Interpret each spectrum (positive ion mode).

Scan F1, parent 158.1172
158.1170 100 (precursor)
114.0677 18
98.0946 11 (C6H12N+ (C2H4O2 lost))
112.1102 7 (C7H14N+ (CH2O2 lost))
102.0538 4 (C4H8NO2+ (C4H8 lost))
140.1119 4
112.0869 3
141.1102 2
101.0513 2
115.0585 2
Annotation: Composition C8H16NO2+; not identified further. Retention time: 0.4 min.

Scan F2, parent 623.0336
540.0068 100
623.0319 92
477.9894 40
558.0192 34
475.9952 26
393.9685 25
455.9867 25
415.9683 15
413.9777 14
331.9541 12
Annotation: Unknown. Retention time: 1.4 min.

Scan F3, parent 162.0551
120.0441 100 (C7H6NO+ (C2H2O lost))
146.0233 80
105.0343 24 (C7H5O+ (C2H3NO lost))
145.0389 12
144.0455 12 (C9H6NO+ (H2O lost))
116.0511 11
162.0551 10 (precursor)
110.0613 7
105.0022 7
147.0261 6
Annotation: Composition C9H8NO2+; not identified further. Retention time: 1.6 min.

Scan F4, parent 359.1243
105.0332 100 (C7H5O+)
180.0639 19 (C9H10NO3+ (C9H9NO3 lost))
146.0607 19 (C9H8NO+)
106.0358 5
Annotation: Composition C18H19N2O6+; not identified further. Retention time: 1.7 min.
Structure candidates for C9H9NO3 [2M+H]+, most likely first: Hippuric acid, O=C(O)CNC(=O)c1ccccc1 (0.30) | other (0.70)

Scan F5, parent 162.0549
162.0557 100 (precursor)
116.0487 57 (C8H6N+ (CH2O2 lost))
144.0444 55 (C9H6NO+ (H2O lost))
103.0554 16 (C8H7+ (CHNO2 lost))
117.0529 15
120.0776 12
145.0463 8
134.0571 4
103.0192 2
143.0453 2
Annotation: C9H8NO2+; most likely C9H7NO2 as [M+H]+. No structure assigned. Likely class: Quinolines and derivatives. Retention time: 2.6 min.

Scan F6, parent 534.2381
103.0396 100 (C4H7O3+)
133.0850 52 (C6H13O3+)
341.1819 40
177.1114 21 (C8H17O4+)
207.1262 21
141.0152 21
147.0661 18 (C6H11O4+)
209.1404 17
131.0707 15 (C6H11O3+)
175.1001 15
Annotation: Composition C20H40NO15+; not identified further. Retention time: 2.6 min.

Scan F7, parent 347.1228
241.0967 100 (C14H13N2O2+ (C3H6O4 lost))
287.1036 71 (C15H15N2O4+ (C2H4O2 lost))
226.0854 65 (C14H12NO2+ (C3H7NO4 lost))
301.1198 50 (C16H17N2O4+ (CH2O2 lost))
240.1022 46 (C15H14NO2+ (C2H5NO4 lost))
242.1058 40
198.0862 40
256.0941 39 (C15H14NO3+ (C2H5NO3 lost))
138.0532 31 (C7H8NO2+)
214.0846 28 (C13H12NO2+ (C4H7NO4 lost))
Annotation: C17H19N2O6+; most likely C17H18N2O6 as [M+H]+. No structure assigned. Retention time: 2.8 min.
Structure candidates for C17H18N2O6 [M+H]+, most likely first: COC(=O)C1=C(C)NC(C)=C(C(=O)OC)C1c1ccc([N+](=O)[O-])cc1 (0.11) | other (0.89)

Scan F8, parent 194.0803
105.0333 100 (C7H5O+ (C3H7NO2 lost))
121.0277 18 (C7H5O2+ (C3H7NO lost))
107.0477 13 (C7H7O+ (C3H5NO2 lost))
135.0419 10 (C8H7O2+ (C2H5NO lost))
192.1010 9
106.0276 8 (C6H4NO+ (C4H8O2 lost))
136.0851 7
149.1081 5
136.0479 5
137.0388 5
Annotation: Composition C10H12NO3+; not identified further. Retention time: 2.8 min.

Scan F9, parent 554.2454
554.2443 100 (precursor)
536.2371 21 (C28H29F3N7O+ (H2O lost))
518.2286 14 (C28H27F3N7+ (2 H2O lost))
500.2078 7
156.1488 5 (C8H18N3+)
552.2166 5
129.1014 4 (C6H13N2O+)
537.2369 4
519.2142 4 (C28H26F3N6O+ (H2O + NH3 lost))
136.0755 3
Annotation: Level 4: C28H30F3N7O2 | [M+H]+. Retention time: 3.6 min.

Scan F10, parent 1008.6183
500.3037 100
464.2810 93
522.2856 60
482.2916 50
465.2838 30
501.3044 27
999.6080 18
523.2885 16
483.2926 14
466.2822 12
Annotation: No confident match or formula. Retention time: 4.5 min.

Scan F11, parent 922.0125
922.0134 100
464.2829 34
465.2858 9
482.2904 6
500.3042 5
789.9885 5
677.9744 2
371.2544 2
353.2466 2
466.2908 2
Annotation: No confident match or formula. Retention time: 4.5 min.

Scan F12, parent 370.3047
370.3040 100 (precursor)
158.1167 35 (C8H16NO2+)
128.1432 33 (C8H18N+)
184.1790 17 (C10H22N3+ (C10H18O3 lost))
140.1054 13 (C8H14NO+)
214.1527 11 (C10H20N3O2+ (C10H20O lost))
352.2918 9 (C20H38N3O2+ (H2O lost))
279.2318 7 (C18H31O2+ (C2H9N3O lost))
141.1270 4 (C9H17O+)
183.1368 4 (C11H19O2+ (C9H21N3O lost))
Annotation: Formula C20H39N3O3 ([M+H]+), rings plus double bonds: 3. No structure assigned. Retention time: 4.8 min.

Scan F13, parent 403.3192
385.3077 100 (C26H41O2+ (H2O lost))
145.1011 74 (C11H13+)
213.1629 73 (C16H21+ (C10H22O3 lost))
253.1939 66
159.1180 52
241.1952 49 (C18H25+ (C8H18O3 lost))
171.1155 44 (C13H15+)
255.2092 43 (C19H27+ (C7H16O3 lost))
147.1178 42 (C11H15+)
227.1794 40 (C17H23+ (C9H20O3 lost))
Annotation: C26H43O3+; most likely C26H46O5 as [M+H-2H2O]+. No structure assigned. Retention time: 4.9 min.
Structure candidates for C26H46O5 [M+H-2H2O]+, most likely first: CC(CCC(O)CCO)C1CCC2C3C(O)CC4CC(O)CCC4(C)C3CC(O)C12C (0.20) | CC(CC(O)CCCO)C1CCC2C3C(O)CC4CC(O)CCC4(C)C3CC(O)C12C (0.10) | CC(CCCC(O)CO)C1CCC2C3C(O)CC4CC(O)CCC4(C)C3CC(O)C12C (in silico) (0.07) | CC(O)C(O)CCC(C)C1CCC2C3C(O)CC4CC(O)CCC4(C)C3CC(O)C12C (0.07) | other (0.56)

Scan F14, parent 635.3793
423.3219 100 (C29H43O2+)
175.1478 81 (C13H19+)
187.1465 77 (C14H19+)
441.3380 77 (C29H45O3+ (C6H10O7 lost))
217.1588 65 (C15H21O+)
213.1634 59 (C16H21+)
173.1322 58 (C13H17+)
159.1160 58 (C12H15+)
383.2979 56
231.1737 54 (C16H23O+)
Annotation: Composition C35H55O10+; not identified further. Retention time: 4.9 min.

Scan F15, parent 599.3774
369.3137 100 (C26H41O+)
351.3025 44
387.3255 29 (C26H43O2+)
253.1947 28 (C19H25+)
370.3189 25
241.1948 17 (C18H25+)
352.3039 14
255.2108 14 (C19H27+)
545.3446 12 (C32H49O7+ (3 H2O lost))
141.0183 11 (C6H5O4+)
Annotation: C32H55O10+; most likely C32H54O10 as [M+H]+. No structure assigned. Retention time: 5.0 min.

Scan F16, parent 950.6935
431.3132 100 (C27H43O4+)
484.3590 91
413.2998 89 (C27H41O3+)
414.2997 76 (C26H40NO3+)
432.3151 40
464.2801 29
485.3625 29
415.3041 20
466.3075 14 (C33H40NO+)
489.3157 13
Annotation: C54H96NO12+; most likely C27H46O6 as [2M+NH4]+. No structure assigned. This ion alone may not settle the call. Retention time: 5.2 min.

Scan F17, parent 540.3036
184.0725 100
481.2300 92 (C23H39NaO7P+ (C3H9N lost))
104.1057 44 (C5H14NO+)
482.2327 31
146.9812 28 (C2H5NaO4P+)
459.3416 26
441.3345 23
335.2594 12
442.3364 10
540.3063 6 (precursor)
Annotation: Composition C26H48NNaO7P+; not identified further. Likely class: Glycerophospholipids. Retention time: 5.5 min.

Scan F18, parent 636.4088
141.0175 100 (C6H5O4+)
177.1640 70 (C13H21+)
407.3307 50
425.3400 48 (C29H45O2+)
441.3325 41 (C29H45O3+ (C6H13NO6 lost))
367.2996 39 (C26H39O+)
201.1618 31 (C15H21+)
215.1783 29 (C16H23+)
189.1626 27 (C14H21+)
245.1900 25 (C17H25O+)
Annotation: C35H58NO9+; most likely C35H54O9 as [M+NH4]+. No structure assigned. Retention time: 5.5 min.
Structure candidates for C35H54O9 [M+NH4]+, most likely first: CC1(C)CCC2C(=O)CC3(C)C(=CCC4C5(C)CCC(OC6OC(C(=O)O)C(O)C(O)C6O)C(C)(CO)C5CCC43C)C2C1 (0.49) | other (0.51)

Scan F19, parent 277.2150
107.0854 100 (C8H11+ (C10H18O2 lost))
277.2160 79 (precursor)
105.0693 77 (C8H9+ (C10H20O2 lost))
119.0844 66 (C9H11+ (C9H18O2 lost))
133.1007 44 (C10H13+ (C8H16O2 lost))
165.1306 44
121.1019 37 (C9H13+ (C9H16O2 lost))
147.1163 36 (C11H15+ (C7H14O2 lost))
149.0218 35
95.0842 35 (C7H11+ (C11H18O2 lost))
Annotation: Composition C18H29O2+; not identified further. Retention time: 6.2 min.

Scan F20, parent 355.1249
295.0682 100 (C14H10F3N2O2+ (C3H8O lost))
313.0775 85 (C14H12F3N2O3+ (C3H6 lost))
296.0719 17
314.0823 14
280.0461 6
293.0740 5
273.0675 3
275.0602 3
Annotation: C17H18F3N2O3+; most likely C17H17F3N2O3 as [M+H]+. No structure assigned. Retention time: 6.4 min.

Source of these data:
Source given for the study: animalia
Instrument: maXis
Preparation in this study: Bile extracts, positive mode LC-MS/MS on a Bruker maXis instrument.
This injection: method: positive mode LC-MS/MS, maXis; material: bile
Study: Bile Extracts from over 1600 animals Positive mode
Keywords: Bile Acids, Animals, Bile Salts
